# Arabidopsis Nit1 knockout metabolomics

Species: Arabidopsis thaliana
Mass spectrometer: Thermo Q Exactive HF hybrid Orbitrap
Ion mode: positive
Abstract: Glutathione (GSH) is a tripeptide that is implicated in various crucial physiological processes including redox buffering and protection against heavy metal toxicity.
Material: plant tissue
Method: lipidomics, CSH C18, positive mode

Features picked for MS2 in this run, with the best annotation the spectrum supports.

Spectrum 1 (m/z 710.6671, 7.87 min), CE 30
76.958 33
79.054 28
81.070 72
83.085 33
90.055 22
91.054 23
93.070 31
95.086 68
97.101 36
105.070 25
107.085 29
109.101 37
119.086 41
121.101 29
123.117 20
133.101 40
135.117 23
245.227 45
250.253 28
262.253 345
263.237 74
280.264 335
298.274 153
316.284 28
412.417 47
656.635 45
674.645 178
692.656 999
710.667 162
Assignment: Ion C44H88NO5+, likely [M+H]+ of C44H87NO5; structure open. Class: Sphingolipids.
Fragment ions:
- 710.667: precursor
- 692.656: C44H86NO4+ (loss of H2O)
- 674.645: C44H84NO3+ (loss of 2 H2O)
- 656.635: C44H82NO2+ (loss of 3 H2O)
- 412.417: C26H54NO2+
- 298.274: C18H36NO2+
- 280.264: C18H34NO+
- 263.237: C18H31O+
- 262.253: C18H32N+
- 245.227: C18H29+
- 133.101: C10H13+
- 119.086: C9H11+
- 95.086: C7H11+
- 81.070: C6H9+

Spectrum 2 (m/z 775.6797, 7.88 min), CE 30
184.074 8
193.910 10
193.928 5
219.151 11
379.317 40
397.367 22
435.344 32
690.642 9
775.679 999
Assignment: No annotation.

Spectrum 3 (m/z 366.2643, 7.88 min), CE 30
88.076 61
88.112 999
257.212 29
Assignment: Ion formula probably C21H36NO4+.
Fragment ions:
- 88.112: C5H14N+
- 88.076: C4H10NO+

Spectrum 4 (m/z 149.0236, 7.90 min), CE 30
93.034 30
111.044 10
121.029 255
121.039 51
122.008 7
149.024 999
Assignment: Composition C8H5O3+; not identified further.
Fragment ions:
- 149.024: precursor
- 121.029: C7H5O2+ (loss of CO)
- 93.034: C6H5O+ (loss of C2O2)

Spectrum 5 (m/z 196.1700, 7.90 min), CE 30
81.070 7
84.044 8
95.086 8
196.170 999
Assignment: Composition C12H22NO+; not identified further.
Fragment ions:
- 196.170: precursor
- 95.086: C7H11+
- 84.044: C4H6NO+
- 81.070: C6H9+

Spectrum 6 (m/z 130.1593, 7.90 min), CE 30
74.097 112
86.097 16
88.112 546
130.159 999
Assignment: Composition C8H20N+; not identified further. Class: Organonitrogen compounds.
Fragment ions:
- 130.159: precursor
- 88.112: C5H14N+ (loss of C3H6)
- 74.097: C4H12N+ (loss of C4H8)

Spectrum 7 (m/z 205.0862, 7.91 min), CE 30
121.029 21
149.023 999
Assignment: Composition C12H13O3+; not identified further. May be an in-source fragment.
Fragment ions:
- 149.023: C8H5O3+ (loss of C4H8)

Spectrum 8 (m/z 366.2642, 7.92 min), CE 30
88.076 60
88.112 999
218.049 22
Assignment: Ion formula probably C21H36NO4+.
Fragment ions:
- 88.112: C5H14N+
- 88.076: C4H10NO+

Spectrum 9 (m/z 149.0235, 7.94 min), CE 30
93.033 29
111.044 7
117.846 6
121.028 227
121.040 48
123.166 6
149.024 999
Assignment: Composition C8H5O3+; not identified further.
Fragment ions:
- 149.024: precursor
- 121.028: C7H5O2+ (loss of CO)
- 93.033: C6H5O+ (loss of C2O2)

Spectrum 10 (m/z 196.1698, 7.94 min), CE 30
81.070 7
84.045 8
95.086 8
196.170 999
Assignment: Composition C12H22NO+; not identified further.
Fragment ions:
- 196.170: precursor
- 95.086: C7H11+
- 84.045: C4H6NO+
- 81.070: C6H9+

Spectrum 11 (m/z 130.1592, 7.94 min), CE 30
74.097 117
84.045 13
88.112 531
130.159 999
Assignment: Composition C8H20N+; not identified further. Class: Organonitrogen compounds.
Fragment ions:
- 130.159: precursor
- 88.112: C5H14N+ (loss of C3H6)
- 74.097: C4H12N+ (loss of C4H8)

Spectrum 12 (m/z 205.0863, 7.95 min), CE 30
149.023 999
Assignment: Composition C12H13O3+; not identified further. May be an in-source fragment.
Fragment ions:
- 149.023: C8H5O3+ (loss of C4H8)

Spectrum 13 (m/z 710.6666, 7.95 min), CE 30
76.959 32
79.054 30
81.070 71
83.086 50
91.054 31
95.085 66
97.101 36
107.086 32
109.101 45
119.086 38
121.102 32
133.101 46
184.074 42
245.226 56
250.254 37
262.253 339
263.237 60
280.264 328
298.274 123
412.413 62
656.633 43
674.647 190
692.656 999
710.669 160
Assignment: Ion C44H88NO5+, likely [M+H]+ of C44H87NO5; structure open. Class: Sphingolipids.
Fragment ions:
- 710.669: precursor
- 692.656: C44H86NO4+ (loss of H2O)
- 674.647: C44H84NO3+ (loss of 2 H2O)
- 656.633: C44H82NO2+ (loss of 3 H2O)
- 298.274: C18H36NO2+
- 280.264: C18H34NO+
- 263.237: C18H31O+
- 262.253: C18H32N+
- 245.226: C18H29+
- 133.101: C10H13+
- 109.101: C8H13+
- 95.085: C7H11+
- 83.086: C6H11+
- 81.070: C6H9+

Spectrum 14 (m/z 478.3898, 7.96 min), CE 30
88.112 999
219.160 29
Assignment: Composition C29H52NO4+; not identified further. Class: Steroids and steroid derivatives.
Fragment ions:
- 88.112: C5H14N+

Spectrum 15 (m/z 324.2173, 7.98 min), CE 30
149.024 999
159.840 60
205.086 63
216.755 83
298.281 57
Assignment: Composition C18H30NO4+; not identified further. Class: Benzene and substituted derivatives.
Fragment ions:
- 149.024: C8H5O3+

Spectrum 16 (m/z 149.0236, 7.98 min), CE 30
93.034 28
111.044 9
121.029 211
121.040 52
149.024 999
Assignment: Composition C8H5O3+; not identified further.
Fragment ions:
- 149.024: precursor
- 121.029: C7H5O2+ (loss of CO)
- 93.034: C6H5O+ (loss of C2O2)

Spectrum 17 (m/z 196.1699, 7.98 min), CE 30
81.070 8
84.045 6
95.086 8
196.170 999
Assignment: Composition C12H22NO+; not identified further.
Fragment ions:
- 196.170: precursor
- 95.086: C7H11+
- 84.045: C4H6NO+
- 81.070: C6H9+

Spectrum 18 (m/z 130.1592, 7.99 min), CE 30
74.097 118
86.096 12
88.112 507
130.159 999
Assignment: Composition C8H20N+; not identified further. Class: Organonitrogen compounds.
Fragment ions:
- 130.159: precursor
- 88.112: C5H14N+ (loss of C3H6)
- 74.097: C4H12N+ (loss of C4H8)
